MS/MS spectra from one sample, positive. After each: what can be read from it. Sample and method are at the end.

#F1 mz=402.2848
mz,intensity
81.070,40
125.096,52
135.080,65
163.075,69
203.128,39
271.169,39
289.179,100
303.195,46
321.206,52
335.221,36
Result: C21H40NO6+; most likely C21H36O6 as [M+NH4]+. No structure assigned. RT = 5.3 min

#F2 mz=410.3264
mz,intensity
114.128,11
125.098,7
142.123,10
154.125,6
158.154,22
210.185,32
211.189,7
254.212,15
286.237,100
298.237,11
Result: Fragments: 286.237 C16H32NO3+, 210.185 C13H24NO+. Ion formula C24H44NO4+; adduct and structure open. RT = 4.7 min

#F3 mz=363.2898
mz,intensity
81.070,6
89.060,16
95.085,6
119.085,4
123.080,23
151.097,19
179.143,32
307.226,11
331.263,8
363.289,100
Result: Fragments: 307.226 C19H31O3+, 179.143 C12H19O+, 123.080 C8H11O+. Ion formula C23H39O3+; adduct and structure open. RT = 5.7 min.
Candidates for C23H38O3 [M+H]+, with the chance of each: methyl 11-(3,4-dimethyl-5-pentylfuran-2-yl)undec-10-enoate, CCCCCc1oc(C=CCCCCCCCCC(=O)OC)c(C)c1C: 0.19; not listed: 0.81

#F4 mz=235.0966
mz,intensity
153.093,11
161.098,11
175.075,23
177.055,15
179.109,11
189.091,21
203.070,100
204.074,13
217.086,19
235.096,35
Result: Fragment formulas: 217.086 C13H13O3+, 203.070 C12H11O3+, 189.091 C12H13O2+, 177.055 C10H9O3+, 175.075 C11H11O2+. C13H15O4+; most likely C13H14O4 as [M+H]+. No structure assigned. RT = 3.2 min

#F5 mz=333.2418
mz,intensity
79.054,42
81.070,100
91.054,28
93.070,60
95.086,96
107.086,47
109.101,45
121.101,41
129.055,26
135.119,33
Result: Fragment formulas: 107.086 C8H11+, 95.086 C7H11+, 93.070 C7H9+, 81.070 C6H9+. Ion formula C21H33O3+; adduct and structure open. RT = 4.8 min

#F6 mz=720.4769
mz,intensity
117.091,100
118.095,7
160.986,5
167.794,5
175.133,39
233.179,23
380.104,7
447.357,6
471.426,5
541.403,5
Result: No confident match or formula. RT = 3.5 min

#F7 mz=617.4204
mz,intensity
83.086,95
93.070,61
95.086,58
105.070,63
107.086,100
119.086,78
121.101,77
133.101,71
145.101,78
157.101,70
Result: Fragments: 145.101 C11H13+, 119.086 C9H11+, 107.086 C8H11+, 83.086 C6H11+. C40H57O5+; most likely C40H56O5 as [M+H]+. No structure assigned. Class: Prenol lipids. RT = 5.4 min

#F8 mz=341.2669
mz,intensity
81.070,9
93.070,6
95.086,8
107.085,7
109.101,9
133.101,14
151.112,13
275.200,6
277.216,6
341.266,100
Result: Peaks explained: 151.112 C10H15O+, 133.101 C10H13+, 109.101 C8H13+, 107.085 C8H11+, 95.086 C7H11+, 81.070 C6H9+. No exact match. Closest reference: FA 18:2;O3 ([M+H-H2O]+ 311.2217), shifted by +30.0470 (+C2H6). 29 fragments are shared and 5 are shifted. That gives C20H37O4+. The scaffold is a hypothesis. RT = 5.5 min

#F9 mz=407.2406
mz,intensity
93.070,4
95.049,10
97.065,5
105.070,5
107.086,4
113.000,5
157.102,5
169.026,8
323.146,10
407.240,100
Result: Fragment formulas: 323.146 C15H24NaO6+, 157.102 C12H13+, 107.086 C8H11+, 105.070 C8H9+, 97.065 C6H9O+, 95.049 C6H7O+. C21H36NaO6+; most likely C21H36O6 as [M+Na]+. No structure assigned. RT = 5.3 min

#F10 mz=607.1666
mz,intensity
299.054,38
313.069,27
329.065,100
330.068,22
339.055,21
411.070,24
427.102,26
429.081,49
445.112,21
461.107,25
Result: Fragment formulas: 461.107 C22H21O11+, 429.081 C21H17O10+, 427.102 C22H19O9+, 329.065 C17H13O7+, 313.069 C17H13O6+, 299.054 C16H11O6+. C28H31O15+; most likely C28H30O15 as [M+H]+. No structure assigned. RT = 3.1 min

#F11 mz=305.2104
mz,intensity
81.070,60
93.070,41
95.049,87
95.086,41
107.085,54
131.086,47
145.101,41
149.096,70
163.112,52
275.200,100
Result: Main product ions: 275.200 C18H27O2+, 163.112 C11H15O+, 149.096 C10H13O+, 107.085 C8H11+, 95.049 C6H7O+, 81.070 C6H9+. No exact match. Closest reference: FA 18:3;O2 ([M+H-H2O]+ 293.2111), shifted by +12.0000 (+C). (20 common, 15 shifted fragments) That gives C19H29O3+. The formula is firmer than the structure. RT = 5.4 min

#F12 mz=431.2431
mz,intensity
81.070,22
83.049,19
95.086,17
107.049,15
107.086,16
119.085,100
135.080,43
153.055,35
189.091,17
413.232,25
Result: Fragments: 413.232 C25H33O5+, 153.055 C8H9O3+, 135.080 C9H11O+, 119.085 C9H11+. Ion formula C25H35O6+; adduct and structure open. RT = 5.0 min

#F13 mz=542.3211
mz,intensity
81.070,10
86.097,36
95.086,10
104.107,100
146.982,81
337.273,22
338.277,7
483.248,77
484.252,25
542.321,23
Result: Fragment formulas: 483.248 C23H41NaO7P+, 337.273 C21H37O3+, 146.982 C2H5NaO4P+, 104.107 C5H14NO+, 86.097 C5H12N+, 81.070 C6H9+. Ion formula C26H50NNaO7P+; adduct and structure open. Class: Glycerophospholipids. RT = 5.0 min

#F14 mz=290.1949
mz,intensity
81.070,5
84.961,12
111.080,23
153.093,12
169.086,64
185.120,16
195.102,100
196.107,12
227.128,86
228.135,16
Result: Peaks explained: 227.128 C12H19O4+, 195.102 C11H15O3+, 111.080 C7H11O+. C14H28NO5+; most likely C14H24O5 as [M+NH4]+. No structure assigned. RT = 2.8 min

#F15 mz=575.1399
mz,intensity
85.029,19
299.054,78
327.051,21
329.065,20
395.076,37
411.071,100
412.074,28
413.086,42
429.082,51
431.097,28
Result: Fragments: 429.082 C21H17O10+, 413.086 C21H17O9+, 411.071 C21H15O9+, 299.054 C16H11O6+. C27H27O14+; most likely C27H26O14 as [M+H]+. No structure assigned. Class: Flavonoids. RT = 3.1 min

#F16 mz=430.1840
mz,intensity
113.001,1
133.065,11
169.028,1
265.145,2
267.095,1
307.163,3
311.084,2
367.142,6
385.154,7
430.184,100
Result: Ion formula C21H29NNaO7+; adduct and structure open. This ion alone may not settle the call. RT = 4.6 min

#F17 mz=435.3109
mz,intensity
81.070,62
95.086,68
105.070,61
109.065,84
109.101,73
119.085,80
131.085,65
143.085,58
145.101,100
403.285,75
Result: Assigned ions: 145.101 C11H13+, 109.065 C7H9O+. Ion formula C26H43O5+; adduct and structure open. RT = 5.7 min

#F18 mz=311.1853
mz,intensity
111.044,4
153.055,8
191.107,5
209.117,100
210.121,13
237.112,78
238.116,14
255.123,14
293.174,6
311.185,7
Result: Assigned ions: 293.174 C17H25O4+, 255.123 C13H19O5+, 237.112 C13H17O4+, 209.117 C12H17O3+, 191.107 C12H15O2+, 153.055 C8H9O3+. Best ion formula, uncertain: C17H27O5+. RT = 4.5 min

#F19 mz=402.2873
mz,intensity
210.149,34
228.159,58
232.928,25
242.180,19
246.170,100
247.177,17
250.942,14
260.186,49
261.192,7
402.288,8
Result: No confident match or formula. RT = 3.3 min

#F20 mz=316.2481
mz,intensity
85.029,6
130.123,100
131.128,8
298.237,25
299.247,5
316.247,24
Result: Peaks explained: 298.237 C17H32NO3+, 130.123 C7H16NO+, 85.029 C4H5O2+. Ion formula C17H34NO4+; adduct and structure open. RT = 2.9 min

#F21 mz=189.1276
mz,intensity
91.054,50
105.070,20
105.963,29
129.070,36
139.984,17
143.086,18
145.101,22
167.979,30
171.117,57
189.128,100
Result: Fragments: 171.117 C13H15+, 129.070 C10H9+, 91.054 C7H7+. Ion formula C13H17O+; adduct and structure open. RT = 4.3 min

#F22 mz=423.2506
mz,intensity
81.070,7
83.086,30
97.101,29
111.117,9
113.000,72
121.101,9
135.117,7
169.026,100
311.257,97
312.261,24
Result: Assigned ions: 311.257 C19H35O3+, 169.026 C4H10O5P+, 121.101 C9H13+, 113.000 CH6O4P+, 97.101 C7H13+, 83.086 C6H11+. C20H40O7P+; most likely C20H39O7P as [M+H]+. No structure assigned. Class: Glycerophospholipids. RT = 5.3 min.
Candidates for C20H39O7P [M+H]+, with the chance of each: CCCCCCC=CCCCCCCCC(=O)OCC(O)COP(=O)(O)OC (in silico): 0.18; not listed: 0.82

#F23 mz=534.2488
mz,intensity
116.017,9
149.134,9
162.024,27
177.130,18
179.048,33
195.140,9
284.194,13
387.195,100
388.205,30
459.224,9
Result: Peaks explained: 388.205 C21H30N3O2S+, 387.195 C18H31N2O5S+, 116.017 C4H6NOS+. C23H40N3O9S+; most likely C23H39N3O9S as [M+H]+. No structure assigned. Class: Carboxylic acids and derivatives. RT = 3.3 min

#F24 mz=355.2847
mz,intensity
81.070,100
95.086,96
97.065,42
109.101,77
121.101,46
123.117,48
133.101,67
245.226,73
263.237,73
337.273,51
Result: Fragment formulas: 263.237 C18H31O+, 245.226 C18H29+, 133.101 C10H13+, 109.101 C8H13+, 95.086 C7H11+, 81.070 C6H9+. Ion formula C21H39O4+; adduct and structure open. RT = 5.0 min

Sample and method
Species: Zea mays with Bacillus subtilis
Instrument: Q-Exactive
Preparation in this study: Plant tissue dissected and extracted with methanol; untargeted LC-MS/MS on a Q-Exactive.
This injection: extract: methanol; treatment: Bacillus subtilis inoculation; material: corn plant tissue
Title: Corn-Bacillus Interaction V
Tags: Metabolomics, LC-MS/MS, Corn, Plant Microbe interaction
